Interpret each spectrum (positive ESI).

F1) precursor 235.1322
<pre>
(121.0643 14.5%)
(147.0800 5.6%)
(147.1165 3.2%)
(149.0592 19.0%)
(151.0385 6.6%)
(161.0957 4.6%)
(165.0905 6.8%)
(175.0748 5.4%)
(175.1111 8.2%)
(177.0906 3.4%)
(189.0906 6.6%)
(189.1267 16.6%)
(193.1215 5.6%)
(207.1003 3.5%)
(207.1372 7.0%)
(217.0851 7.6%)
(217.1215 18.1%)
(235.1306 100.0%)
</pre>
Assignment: Composition C14H19O3+; not identified further. Confidence 1.00. tR 5.2 min.
Fragment ions: 235.1306 = precursor | 217.1215 = C14H17O2+ (loss of H2O) | 207.1372 = C13H19O2+ (loss of CO) | 207.1003 = C12H15O3+ (loss of C2H4) | 193.1215 = C12H17O2+ (loss of C2H2O) | 189.1267 = C13H17O+ (loss of CH2O2) | 189.0906 = C12H13O2+ (loss of C2H6O) | 177.0906 = C11H13O2+ (loss of C3H6O) | 175.1111 = C12H15O+ (loss of C2H4O2) | 175.0748 = C11H11O2+ (loss of C3H8O) | 165.0905 = C10H13O2+ (loss of C4H6O) | 161.0957 = C11H13O+ (loss of C3H6O2) | 151.0385 = C8H7O3+ (loss of C6H12) | 149.0592 = C9H9O2+ (loss of C5H10O) | 147.1165 = C11H15+ (loss of C3H4O3) | 147.0800 = C10H11O+ (loss of C4H8O2) | 121.0643 = C8H9O+ (loss of C6H10O2)

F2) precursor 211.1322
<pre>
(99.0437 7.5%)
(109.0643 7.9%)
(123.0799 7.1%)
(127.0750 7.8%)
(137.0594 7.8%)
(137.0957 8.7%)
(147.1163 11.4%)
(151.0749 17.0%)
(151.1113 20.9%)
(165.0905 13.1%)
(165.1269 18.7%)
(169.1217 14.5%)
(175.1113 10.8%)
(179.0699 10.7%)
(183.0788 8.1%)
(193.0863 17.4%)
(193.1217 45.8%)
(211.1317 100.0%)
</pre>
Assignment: Composition C12H19O3+; not identified further. Confidence 1.00. tR 5.4 min.
Fragment ions: 211.1317 = precursor | 193.1217 = C12H17O2+ (loss of H2O) | 175.1113 = C12H15O+ (loss of 2 H2O) | 169.1217 = C10H17O2+ (loss of C2H2O) | 165.1269 = C11H17O+ (loss of CH2O2) | 165.0905 = C10H13O2+ (loss of C2H6O) | 151.1113 = C10H15O+ (loss of C2H4O2) | 151.0749 = C9H11O2+ (loss of C3H8O) | 147.1163 = C11H15+ (loss of CH2O2 + H2O) | 137.0957 = C9H13O+ (loss of C3H6O2) | 137.0594 = C8H9O2+ (loss of C4H10O) | 127.0750 = C7H11O2+ (loss of C5H8O) | 123.0799 = C8H11O+ (loss of C4H8O2) | 109.0643 = C7H9O+ (loss of C5H10O2) | 99.0437 = C5H7O2+ (loss of C7H12O)

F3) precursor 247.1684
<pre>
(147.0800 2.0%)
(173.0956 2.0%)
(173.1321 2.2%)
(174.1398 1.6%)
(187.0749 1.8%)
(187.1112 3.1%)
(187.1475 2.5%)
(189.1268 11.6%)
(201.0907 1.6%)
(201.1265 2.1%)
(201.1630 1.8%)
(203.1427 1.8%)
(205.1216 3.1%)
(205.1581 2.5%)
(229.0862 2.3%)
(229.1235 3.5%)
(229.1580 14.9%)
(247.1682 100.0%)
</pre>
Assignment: Composition C16H23O2+; not identified further. Confidence 1.00. tR 5.8 min.
Fragment ions: 247.1682 = precursor | 229.1580 = C16H21O+ (loss of H2O) | 205.1581 = C14H21O+ (loss of C2H2O) | 205.1216 = C13H17O2+ (loss of C3H6) | 203.1427 = C14H19O+ (loss of C2H4O) | 201.1630 = C15H21+ (loss of CH2O2) | 201.1265 = C14H17O+ (loss of C2H6O) | 189.1268 = C13H17O+ (loss of C3H6O) | 187.1475 = C14H19+ (loss of C2H4O2) | 187.1112 = C13H15O+ (loss of C3H8O) | 174.1398 = C13H18+• | 173.1321 = C13H17+ (loss of C3H6O2) | 173.0956 = C12H13O+ (loss of C4H10O) | 147.0800 = C10H11O+ (loss of C6H12O)

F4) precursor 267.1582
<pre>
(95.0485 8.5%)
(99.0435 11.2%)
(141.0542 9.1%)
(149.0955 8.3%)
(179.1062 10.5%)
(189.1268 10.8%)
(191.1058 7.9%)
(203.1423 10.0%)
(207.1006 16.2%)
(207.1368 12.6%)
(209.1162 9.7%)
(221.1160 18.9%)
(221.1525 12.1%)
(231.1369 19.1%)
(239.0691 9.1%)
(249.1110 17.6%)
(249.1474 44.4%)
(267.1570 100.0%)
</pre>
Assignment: Composition C15H23O4+; not identified further. Confidence 1.00. tR 5.4 min.
Fragment ions: 267.1570 = precursor | 249.1474 = C15H21O3+ (loss of H2O) | 231.1369 = C15H19O2+ (loss of 2 H2O) | 221.1525 = C14H21O2+ (loss of CH2O2) | 221.1160 = C13H17O3+ (loss of C2H6O) | 209.1162 = C12H17O3+ (loss of C3H6O) | 207.1368 = C13H19O2+ (loss of C2H4O2) | 207.1006 = C12H15O3+ (loss of C3H8O) | 203.1423 = C14H19O+ (loss of CH2O2 + H2O) | 191.1058 = C12H15O2+ (loss of C3H8O2) | 189.1268 = C13H17O+ (loss of C2H6O3) | 179.1062 = C11H15O2+ (loss of C4H8O2) | 149.0955 = C10H13O+ (loss of C5H10O3) | 141.0542 = C7H9O3+ (loss of C8H14O) | 99.0435 = C5H7O2+ (loss of C10H16O2) | 95.0485 = C6H7O+ (loss of C9H16O3)

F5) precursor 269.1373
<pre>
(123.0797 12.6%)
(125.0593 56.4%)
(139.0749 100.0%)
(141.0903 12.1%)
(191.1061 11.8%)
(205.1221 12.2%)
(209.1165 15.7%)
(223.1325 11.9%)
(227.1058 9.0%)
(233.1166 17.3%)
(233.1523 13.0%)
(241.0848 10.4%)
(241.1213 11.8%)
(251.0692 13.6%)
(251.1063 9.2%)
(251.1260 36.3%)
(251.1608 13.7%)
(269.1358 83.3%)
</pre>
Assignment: Composition C14H21O5+; not identified further. Confidence 0.99. tR 5.8 min.
Fragment ions: 269.1358 = precursor | 251.1260 = C14H19O4+ (loss of H2O) | 233.1166 = C14H17O3+ (loss of 2 H2O) | 223.1325 = C13H19O3+ (loss of CH2O2) | 209.1165 = C12H17O3+ (loss of C2H4O2) | 205.1221 = C13H17O2+ (loss of CH2O2 + H2O) | 191.1061 = C12H15O2+ (loss of C2H6O3) | 141.0903 = C8H13O2+ (loss of C6H8O3) | 139.0749 = C8H11O2+ (loss of C6H10O3) | 125.0593 = C7H9O2+ (loss of C7H12O3) | 123.0797 = C8H11O+ (loss of C6H10O4)

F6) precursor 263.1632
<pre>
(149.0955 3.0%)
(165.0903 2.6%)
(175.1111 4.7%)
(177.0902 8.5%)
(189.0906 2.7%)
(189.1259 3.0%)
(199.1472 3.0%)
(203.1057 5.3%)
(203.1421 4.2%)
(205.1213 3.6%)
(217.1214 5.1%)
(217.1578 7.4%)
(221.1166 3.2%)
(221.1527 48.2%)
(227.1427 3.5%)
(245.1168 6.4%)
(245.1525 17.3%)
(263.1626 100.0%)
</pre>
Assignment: Composition C16H23O3+; not identified further. Confidence 0.99. tR 6.0 min.
Fragment ions: 263.1626 = precursor | 245.1525 = C16H21O2+ (loss of H2O) | 227.1427 = C16H19O+ (loss of 2 H2O) | 221.1527 = C14H21O2+ (loss of C2H2O) | 221.1166 = C13H17O3+ (loss of C3H6) | 217.1578 = C15H21O+ (loss of CH2O2) | 217.1214 = C14H17O2+ (loss of C2H6O) | 205.1213 = C13H17O2+ (loss of C3H6O) | 203.1421 = C14H19O+ (loss of C2H4O2) | 203.1057 = C13H15O2+ (loss of C3H8O) | 199.1472 = C15H19+ (loss of CH2O2 + H2O) | 189.1259 = C13H17O+ (loss of C3H6O2) | 189.0906 = C12H13O2+ (loss of C4H10O) | 177.0902 = C11H13O2+ (loss of C5H10O) | 175.1111 = C12H15O+ (loss of C4H8O2) | 165.0903 = C10H13O2+ (loss of C6H10O) | 149.0955 = C10H13O+ (loss of C6H10O2)

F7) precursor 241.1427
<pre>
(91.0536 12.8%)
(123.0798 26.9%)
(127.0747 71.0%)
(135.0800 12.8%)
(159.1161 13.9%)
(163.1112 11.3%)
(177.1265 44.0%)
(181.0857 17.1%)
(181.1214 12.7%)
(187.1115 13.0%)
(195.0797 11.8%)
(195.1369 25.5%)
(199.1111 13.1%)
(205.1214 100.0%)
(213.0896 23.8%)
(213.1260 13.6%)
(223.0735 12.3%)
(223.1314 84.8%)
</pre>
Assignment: Ion C13H21O4+, likely [M+H]+ of C13H20O4; structure open. Confidence 0.80. tR 5.5 min.
Fragment ions: 223.1314 = C13H19O3+ (loss of H2O) | 205.1214 = C13H17O2+ (loss of 2 H2O) | 195.1369 = C12H19O2+ (loss of CH2O2) | 187.1115 = C13H15O+ (loss of 3 H2O) | 181.1214 = C11H17O2+ (loss of C2H4O2) | 181.0857 = C10H13O3+ (loss of C3H8O) | 177.1265 = C12H17O+ (loss of CH2O2 + H2O) | 163.1112 = C11H15O+ (loss of C2H6O3) | 159.1161 = C12H15+ (loss of CH6O4) | 135.0800 = C9H11O+ (loss of C4H10O3) | 127.0747 = C7H11O2+ (loss of C6H10O2) | 123.0798 = C8H11O+ (loss of C5H10O3) | 91.0536 = C7H7+ (loss of C6H14O4)

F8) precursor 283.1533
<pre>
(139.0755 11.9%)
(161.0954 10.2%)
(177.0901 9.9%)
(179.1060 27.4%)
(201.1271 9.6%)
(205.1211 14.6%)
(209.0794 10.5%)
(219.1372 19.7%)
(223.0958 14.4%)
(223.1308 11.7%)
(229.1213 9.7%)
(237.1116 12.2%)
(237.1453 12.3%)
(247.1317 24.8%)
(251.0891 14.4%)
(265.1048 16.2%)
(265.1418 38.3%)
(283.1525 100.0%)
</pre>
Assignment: Ion C15H23O5+, likely [M+H]+ of C15H22O5; structure open. Confidence 0.76. tR 4.8 min.
Fragment ions: 283.1525 = precursor | 265.1418 = C15H21O4+ (loss of H2O) | 247.1317 = C15H19O3+ (loss of 2 H2O) | 237.1116 = C13H17O4+ (loss of C2H6O) | 229.1213 = C15H17O2+ (loss of 3 H2O) | 223.0958 = C12H15O4+ (loss of C3H8O) | 219.1372 = C14H19O2+ (loss of CH2O2 + H2O) | 209.0794 = C11H13O4+ (loss of C4H10O) | 205.1211 = C13H17O2+ (loss of C2H6O3) | 201.1271 = C14H17O+ (loss of CH6O4) | 179.1060 = C11H15O2+ (loss of C4H8O3) | 177.0901 = C11H13O2+ (loss of C4H10O3) | 161.0954 = C11H13O+ (loss of C4H10O4) | 139.0755 = C8H11O2+ (loss of C7H12O3)
Candidates for C15H22O5 [M+H]+, with the chance of each: 0.14 artemisinin, CC1CCC2C(C)C(=O)OC3OC4(C)CCC1C32OO4 | 0.04 CCC1C(=O)OC2OC3(C)CCC4CCCC1C42OO3 | 0.04 3,4-dimethyl-5-carboxypropyl-2-furanpentanoic acid, Cc1c(CCCCC(=O)O)oc(CCCC(=O)O)c1C | 0.78 other

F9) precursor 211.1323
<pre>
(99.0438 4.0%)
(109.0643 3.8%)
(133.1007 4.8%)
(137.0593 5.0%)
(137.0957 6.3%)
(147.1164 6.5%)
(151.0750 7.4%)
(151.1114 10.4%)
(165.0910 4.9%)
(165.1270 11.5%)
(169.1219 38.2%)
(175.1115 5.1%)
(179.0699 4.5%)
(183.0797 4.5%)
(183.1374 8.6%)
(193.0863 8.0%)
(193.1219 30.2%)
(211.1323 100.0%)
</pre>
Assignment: Composition C12H19O3+; not identified further. Confidence 1.00. tR 5.8 min.
Fragment ions: 211.1323 = precursor | 193.1219 = C12H17O2+ (loss of H2O) | 183.1374 = C11H19O2+ (loss of CO) | 175.1115 = C12H15O+ (loss of 2 H2O) | 169.1219 = C10H17O2+ (loss of C2H2O) | 165.1270 = C11H17O+ (loss of CH2O2) | 165.0910 = C10H13O2+ (loss of C2H6O) | 151.1114 = C10H15O+ (loss of C2H4O2) | 151.0750 = C9H11O2+ (loss of C3H8O) | 147.1164 = C11H15+ (loss of CH2O2 + H2O) | 137.0957 = C9H13O+ (loss of C3H6O2) | 137.0593 = C8H9O2+ (loss of C4H10O) | 133.1007 = C10H13+ (loss of C2H6O3) | 109.0643 = C7H9O+ (loss of C5H10O2) | 99.0438 = C5H7O2+ (loss of C7H12O)

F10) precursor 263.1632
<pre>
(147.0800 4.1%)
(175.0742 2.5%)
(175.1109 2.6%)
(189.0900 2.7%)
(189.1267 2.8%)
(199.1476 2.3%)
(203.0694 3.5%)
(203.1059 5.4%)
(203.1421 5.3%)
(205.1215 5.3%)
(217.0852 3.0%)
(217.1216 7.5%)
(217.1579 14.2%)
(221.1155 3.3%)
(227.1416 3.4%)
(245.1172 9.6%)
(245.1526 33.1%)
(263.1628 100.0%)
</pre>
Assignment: Composition C16H23O3+; not identified further. Confidence 1.00. tR 5.4 min.
Fragment ions: 263.1628 = precursor | 245.1526 = C16H21O2+ (loss of H2O) | 227.1416 = C16H19O+ (loss of 2 H2O) | 221.1155 = C13H17O3+ (loss of C3H6) | 217.1579 = C15H21O+ (loss of CH2O2) | 217.1216 = C14H17O2+ (loss of C2H6O) | 205.1215 = C13H17O2+ (loss of C3H6O) | 203.1421 = C14H19O+ (loss of C2H4O2) | 203.1059 = C13H15O2+ (loss of C3H8O) | 199.1476 = C15H19+ (loss of CH2O2 + H2O) | 189.1267 = C13H17O+ (loss of C3H6O2) | 189.0900 = C12H13O2+ (loss of C4H10O) | 175.1109 = C12H15O+ (loss of C4H8O2) | 175.0742 = C11H11O2+ (loss of C5H12O) | 147.0800 = C10H11O+ (loss of C6H12O2)

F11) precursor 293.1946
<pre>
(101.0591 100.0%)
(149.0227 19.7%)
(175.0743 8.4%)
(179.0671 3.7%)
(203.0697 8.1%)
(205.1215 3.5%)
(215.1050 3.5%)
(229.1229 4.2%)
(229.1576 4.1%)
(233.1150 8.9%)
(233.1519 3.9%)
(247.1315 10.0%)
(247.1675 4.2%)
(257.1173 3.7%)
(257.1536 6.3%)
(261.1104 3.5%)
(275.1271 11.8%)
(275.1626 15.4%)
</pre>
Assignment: Composition C14H29O6+; not identified further. Confidence 0.98. tR 5.6 min.
Fragment ions: 101.0591 = C5H9O2+ (loss of C9H20O4)

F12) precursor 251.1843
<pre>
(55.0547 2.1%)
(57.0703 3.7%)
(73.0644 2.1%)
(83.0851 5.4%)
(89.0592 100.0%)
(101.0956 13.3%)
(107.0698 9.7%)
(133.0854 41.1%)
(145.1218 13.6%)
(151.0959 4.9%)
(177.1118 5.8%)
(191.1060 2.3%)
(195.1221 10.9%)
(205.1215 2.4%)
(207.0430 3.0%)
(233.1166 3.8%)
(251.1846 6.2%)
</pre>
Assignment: Neutral formula C12H26O5 ([M+H]+); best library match Tetraethyleneglycol monobutyl ether, SMILES O(CCCC)CCOCCOCCOCCO. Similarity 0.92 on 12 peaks. tR 5.1 min.
Fragment ions: 251.1846 = precursor | 195.1221 = C8H19O5+ (loss of C4H8) | 177.1118 = C8H17O4+ (loss of C4H10O) | 151.0959 = C6H15O4+ (loss of C6H12O) | 145.1218 = C8H17O2+ (loss of C4H10O3) | 133.0854 = C6H13O3+ (loss of C6H14O2) | 107.0698 = C4H11O3+ (loss of C8H16O2) | 101.0956 = C6H13O+ (loss of C6H14O4) | 89.0592 = C4H9O2+ (loss of C8H18O3) | 83.0851 = C6H11+ (loss of C6H16O5) | 73.0644 = C4H9O+ (loss of C8H18O4) | 57.0703 = C4H9+ (loss of C8H18O5) | 55.0547 = C4H7+ (loss of C8H20O5)

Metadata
Source given for the study: environmental samples
Instrument: LTQ Orbitrap Elite
This injection: material: sea spray aerosol on filter
Dataset: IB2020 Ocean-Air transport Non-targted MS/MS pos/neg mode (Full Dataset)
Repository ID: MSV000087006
